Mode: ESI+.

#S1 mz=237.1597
209.1649=999 [C12H21N2O+];153.1386=534 [C9H17N2+];136.1124=477 [C9H14N+];90.9766=433;195.1496=417 [C11H19N2O+];123.0804=360 [C8H11O+];86.0964=276 [C5H12N+];126.1277=204 [C8H16N+];147.0679=198 [C9H9NO+•];89.0598=174;172.9778=172;210.1687=144;146.0600=133;237.1589=109 [C13H21N2O2+ (precursor)];213.9222=108;179.1063=107 [C11H15O2+];121.1012=93 [C9H13+];154.9668=90;99.0443=86 [C5H7O2+];55.9349=85;225.1468=79;98.8615=79;125.1687=72;149.9780=71;87.0441=70 [C4H7O2+];181.0830=69;51.9404=67;96.8725=62
Interpretation: Ion formula C13H21N2O2+; adduct and structure open. Estimated probability 0.93. Eluted at 200 s.

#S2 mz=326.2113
93.0699=999 [C7H9+];326.2113=375 [C21H28NO2+ (precursor)];91.0542=211 [C7H7+];157.0649=162 [C11H9O+];79.0544=160 [C6H7+];105.0699=148 [C8H9+];121.1015=97 [C9H13+];291.1954=90;144.0812=83 [C10H10N+];94.0734=80;123.0807=68 [C8H11O+];186.0918=67 [C12H12NO+];119.0858=66 [C9H11+];95.0492=61 [C6H7O+];89.0598=34;91.8884=33;123.0418=31;129.0700=27;133.0756=24;184.9306=24;117.8999=24;230.7481=23;267.7262=23;92.0576=22;62.8927=21;141.8345=21;130.0524=21
Interpretation: Ion formula C21H28NO2+; adduct and structure open. Estimated probability 0.99. Eluted at 199 s.

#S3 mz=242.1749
161.1324=999 [C12H17+];179.1435=536 [C12H19O+];107.9670=417;189.1277=366 [C13H17O+];81.0701=315 [C6H9+];242.1754=305 [C13H24NO3+ (precursor)];207.1379=272 [C13H19O2+];225.1486=256 [C13H21O3+];119.0856=252 [C9H11+];106.9507=233;133.1014=230 [C10H13+];95.0855=219 [C7H11+];100.1121=203;159.9695=194;123.0809=194 [C8H11O+];126.1280=182;137.1330=177 [C10H17+];109.0650=169 [C7H9O+];105.0702=167 [C8H9+];135.1172=166 [C10H15+];69.0702=159 [C5H9+];121.1016=153 [C9H13+];97.0648=143 [C6H9O+];169.0859=139 [C9H13O3+];95.0689=130;198.0564=123;83.0857=123 [C6H11+];58.0657=121
Interpretation: Ion formula C13H24NO3+; adduct and structure open. Estimated probability 1.00. Eluted at 207 s.

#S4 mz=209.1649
209.1649=999 [C12H21N2O+ (precursor)];150.1278=369 [C10H16N+];167.1543=210 [C10H19N2+];86.0964=141 [C5H12N+];128.1071=79 [C7H14NO+];151.1312=49;82.0652=48 [C5H8N+];146.0299=48;80.9479=44;84.9597=42;94.0650=38 [C6H8N+];151.1117=26 [C10H15O+];168.1578=24;93.0699=23 [C7H9+];109.0650=22 [C7H9O+];151.0391=22;135.1172=20 [C10H15+];69.0701=19 [C5H9+];149.0597=19;109.1012=18 [C8H13+];107.0855=17 [C8H11+];128.0194=17;97.0649=16 [C6H9O+];139.1233=15 [C8H15N2+];192.1023=15;72.0447=15;87.0441=15;121.1014=14
Interpretation: Ion C12H21N2O+, likely [M+H]+ of C12H20N2O; structure open. Estimated probability 0.94. Eluted at 213 s.

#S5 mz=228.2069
72.0810=999 [C4H10N+];183.1494=478 [C10H19N2O+];156.1382=401 [C9H18NO+];90.9766=67;184.0996=62;185.1031=61;109.0649=52 [C7H9O+];184.1528=51;147.1172=45;157.1416=41;73.0843=41;163.9397=40;128.9509=40;57.0703=38;123.0806=37;149.0599=37;181.9508=35;186.9569=32;81.0700=29;119.9756=28;193.1222=28;107.0856=26;95.0855=25;113.8447=23;116.9151=23;94.0043=23;118.0944=22;134.0219=22
Interpretation: Ion formula C12H26N3O+; adduct and structure open. Estimated probability 0.92. Eluted at 191 s.

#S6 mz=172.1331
100.1120=999;109.1012=851 [C8H13+];67.0545=397 [C5H7+];142.1466=256;150.0142=245;128.1435=170;148.9771=144;155.1066=139 [C9H15O2+];154.1226=123 [C9H16NO+];122.0194=113;95.0855=110 [C7H11+];101.1154=96;130.9666=90;132.0039=83;119.0856=78 [C9H11+];110.1047=77;113.1073=76;137.0964=66 [C9H13O+];111.0804=61 [C7H11O+];81.0700=56 [C6H9+];71.0494=55 [C4H7O+];83.0856=50 [C6H11+];143.1499=49;72.0446=49;72.0809=44;86.0964=42;107.9504=41;155.1259=41
Interpretation: Ion formula C9H18NO2+; adduct and structure open. Estimated probability 1.00. Eluted at 229 s.

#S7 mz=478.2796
355.2265=999 [C23H31O3+];303.1588=833 [C18H23O4+];81.0336=787 [C5H5O+];273.1848=603 [C18H25O2+];171.1169=596 [C13H15+];257.1532=576 [C17H21O2+];123.0443=510 [C7H7O2+];425.2321=446 [C26H33O5+];157.1012=407 [C12H13+];187.1483=395 [C14H19+];285.1488=389 [C18H21O3+];203.1069=379 [C13H15O2+];225.1271=373 [C16H17O+];239.1432=325 [C17H19O+];356.2297=316;243.1382=311 [C16H19O2+];95.0491=301 [C6H7O+];343.1898=296 [C21H27O4+];197.1332=285 [C15H17+];213.1639=267 [C16H21+];199.1120=251 [C14H15O+];283.1692=251 [C19H23O2+];217.1223=249 [C14H17O2+];147.0805=240 [C10H11O+];83.0492=239 [C5H7O+];295.2056=236 [C21H27O+];217.0858=236 [C13H13O3+];213.1276=233 [C15H17O+]
Interpretation: Ion C26H40NO7+, likely [M+NH4]+ of C26H36O7; structure open. Estimated probability 0.92. Eluted at 243 s.

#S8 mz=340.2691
89.0597=999 [C4H9O2+];85.1012=518 [C6H13+];133.0861=454 [C6H13O3+];323.2427=226 [C16H35O6+];90.9766=225;173.1539=98 [C10H21O2+];129.1276=94 [C8H17O+];239.1488=87 [C10H23O6+];69.0702=75 [C5H9+];324.2474=67;204.9570=60;123.0418=52;177.1121=48 [C8H17O4+];90.0631=46;57.0704=41 [C4H9+];87.0439=37;86.1045=35;176.0930=35;270.0446=32;295.8823=30;80.9479=29;91.8881=29;83.0855=28;110.1231=28;218.8359=28;93.9220=26;98.9902=25;56.9178=24
Interpretation: Ion C16H38NO6+, likely [M+NH4]+ of C16H34O6; structure open. Likely class: Organooxygen compounds. Estimated probability 0.96. Eluted at 242 s.
Chance of each structure for C16H34O6 [M+NH4]+: 0.30 2-[2-[2-[2-(2-hexoxyethoxy)ethoxy]ethoxy]ethoxy]ethanol, CCCCCCOCCOCCOCCOCCOCCO; 0.12 CC(C)CCCOCCOCCOCCOCCOCCO; 0.11 CCC(C)CCOCCOCCOCCOCCOCCO; 0.47 other

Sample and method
Sample origin: Homo sapiens
Instrument: Q Exactive
Clinical group: schizophrenia
Material: stool
Method: positive mode, Q Exactive
Project: Schizophrenia and aging study
Accession: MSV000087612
